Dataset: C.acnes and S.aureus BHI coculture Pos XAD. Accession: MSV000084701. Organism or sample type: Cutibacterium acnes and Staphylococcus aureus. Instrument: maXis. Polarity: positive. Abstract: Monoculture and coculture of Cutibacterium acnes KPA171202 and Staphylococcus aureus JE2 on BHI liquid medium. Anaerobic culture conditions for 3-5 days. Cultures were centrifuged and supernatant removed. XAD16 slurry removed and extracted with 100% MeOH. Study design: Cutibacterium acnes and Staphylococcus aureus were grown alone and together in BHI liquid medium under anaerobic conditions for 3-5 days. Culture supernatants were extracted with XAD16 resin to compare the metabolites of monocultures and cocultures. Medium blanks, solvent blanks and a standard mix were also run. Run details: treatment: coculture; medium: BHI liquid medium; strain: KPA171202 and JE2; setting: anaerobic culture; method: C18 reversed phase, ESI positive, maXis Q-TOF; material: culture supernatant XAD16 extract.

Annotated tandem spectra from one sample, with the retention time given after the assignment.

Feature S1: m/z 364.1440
strong (>30%): 219.0906 [C15H11N2+] 247.0860 [C16H11N2O+] 336.1483 [C23H18N3+ (CO lost)]
medium (5-30%): 220.0928 248.0857 337.1476
weak (<5%): 118.0690 163.0367 221.0909 347.1557
Result: Ion C24H18N3O+, likely [M+H]+ of C24H17N3O; structure open. Likely class: Indoles and derivatives. Observed at 7.4 min.
Ranked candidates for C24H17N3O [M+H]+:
  Trisindoline, O=C1Nc2ccccc2C1(c1c[nH]c2ccccc12)c1c[nH]c2ccccc12 0.30
  3,3-bis(1H-indol-2-yl)-1H-indol-2-one, O=C1Nc2ccccc2C1(c1cc2ccccc2[nH]1)c1cc2ccccc2[nH]1 0.10
  O=C1Nc2ccccc2C1(c1cc2ccccc2[nH]1)c1c[nH]c2ccccc12 (in silico) 0.03
  other 0.57

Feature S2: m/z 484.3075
strong (>30%): 126.0211 [C2H8NO3S+] 323.2718 [C24H35+] 341.2833 [C24H37O+] 466.2966 [C26H44NO4S+ (H2O lost)]
medium (5-30%): 135.1166 [C10H15+] 147.1144 149.1316 [C11H17+] 163.1462 177.1277 [C12H17O+] 208.0596 [C10H10NO4+]
Result: Putatively Taurolithocholic acid (C26H45NO5S, [M+H]+): CC(CCC(=O)NCCS(=O)(=O)O)C1CCC2C3CCC4CC(O)CCC4(C)C3CCC12C Ambiguous: CC(CCC(=O)NCCS(=O)(=O)O)C1CCC2C3CCC4CCCCC4(C)C3CC(O)C12C fits too. (Steroids and steroid derivatives). Observed at 7.7 min.

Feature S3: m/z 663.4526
strong (>30%): 439.2007 [C26H32O4P+] 495.2685 496.2655 551.3292 [C34H48O4P+]
medium (5-30%): 383.1432 440.2043 552.3379 [C34H49O4P+•] 607.3912 [C38H56O4P+ (C4H8 lost)] 608.4028 663.4529 [C42H64O4P+ (precursor)]
Result: Level 2: Tris(2,4-di-tert-butylphenyl)phosphate | C42H63O4P | [M+H]+ | CC(C)(C)c1ccc(OP(=O)(Oc2ccc(C(C)(C)C)cc2C(C)(C)C)Oc2ccc(C(C)(C)C)cc2C(C)(C)C)c(C(C)(C)C)c1. Belongs to Organic phosphoric acids and derivatives. Observed at 10.2 min.

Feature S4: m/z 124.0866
strong (>30%): 124.0871
medium (5-30%): 107.0610 [C6H7N2+ (NH3 lost)] 121.0793 122.0852
weak (<5%): 97.0758 [C5H9N2+ (HCN lost)]
Result: Ion C6H10N3+, likely [M+H]+ of C6H9N3; structure open. Observed at 13.0 min.
Ranked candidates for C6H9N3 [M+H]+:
  benzene-1,3,5-triamine, Nc1cc(N)cc(N)c1 0.37
  benzene-1,2,4-triamine, Nc1ccc(N)c(N)c1 0.20
  6-methyl-1,4-dihydro-1,3-diazepin-7-imine, CC1=CCN=CNC1=N 0.06
  other 0.37

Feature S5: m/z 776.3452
strong (>30%): 203.1016 [C8H15N2O4+] 411.1858
medium (5-30%): 136.0749 [C8H10NO+] 159.0755 [C6H11N2O3+] 197.1274 [C10H17N2O2+] 225.1226 [C11H17N2O3+] 340.1498 366.1652 383.1919 412.1879
Result: Ion C35H50N7O13+, likely [M+H]+ of C35H49N7O13; structure open. Likely class: Polypeptides. Observed at 7.0 min.
Ranked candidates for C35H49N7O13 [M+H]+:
  CC(C)CC(NC(=O)C1CCC(=O)N1)C(=O)NC(CC(=O)O)C(=O)NC(C)C(=O)NC(Cc1ccc(O)cc1)C(=O)N1CCCC1C(=O)NC(CO)C(=O)O (in silico) 0.10
  other 0.90

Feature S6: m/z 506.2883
strong (>30%): 148.0044 [C2H7NNaO3S+] 488.2805 [C26H43NNaO4S+ (H2O lost)]
medium (5-30%): 130.0594 150.0002 [C7H4NOS+] 363.2550 [C19H39O4S+] 489.2821 490.2873
weak (<5%): 116.0707 [C5H10NO2+] 188.0673 [C9H11NNaO2+] 470.2840
Result: Ion C26H45NNaO5S+, likely [M+Na]+ of C26H45NO5S; structure open. Likely class: Steroids and steroid derivatives. Observed at 7.8 min.
Ranked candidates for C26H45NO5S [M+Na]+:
  CC(CCC(=O)NCCS(=O)(=O)O)C1CCC2C3C(O)CC4CCCCC4(C)C3CCC12C 0.08
  CC(CCC(=O)NCCS(=O)(=O)O)C1CCC2C3CCC4CC(O)CCC4(C)C3CC(C)C12 0.04
  other 0.88

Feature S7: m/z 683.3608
strong (>30%): 230.1130 [C10H12N7+]
medium (5-30%): 213.0845 231.1133 [C13H15N2O2+] 355.1831
weak (<5%): 133.0584 212.0980 326.2099 327.1882 [C17H25F2N2O2+] 329.1859 622.0284
Result: Formula only (level 4): C38H44F2N8O2, [M+H]+. Observed at 6.9 min.

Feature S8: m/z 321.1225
strong (>30%): 232.0985 [C16H12N2+•] 245.1062 [C17H13N2+ (C2H4O3 lost)] 246.1130 257.1074 [C18H13N2+ (CH2O2 + H2O lost)]
medium (5-30%): 158.0593 [C10H8NO+] 217.0872 [C16H11N+•] 218.0951 [C16H12N+] 233.1029 275.1158 [C18H15N2O+ (CH2O2 lost)] 321.1239 [C19H17N2O3+ (precursor)]
Result: Ion C19H17N2O3+, likely [M+H]+ of C19H16N2O3; structure open. Likely class: Indoles and derivatives. Observed at 7.4 min.
Ranked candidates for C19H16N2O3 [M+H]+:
  O=C(O)C(O)Cc1c(-c2c[nH]c3ccccc23)[nH]c2ccccc12 (in silico) 0.15
  O=C(O)C(O)C(c1c[nH]c2ccccc12)c1c[nH]c2ccccc12 (in silico) 0.05
  other 0.80
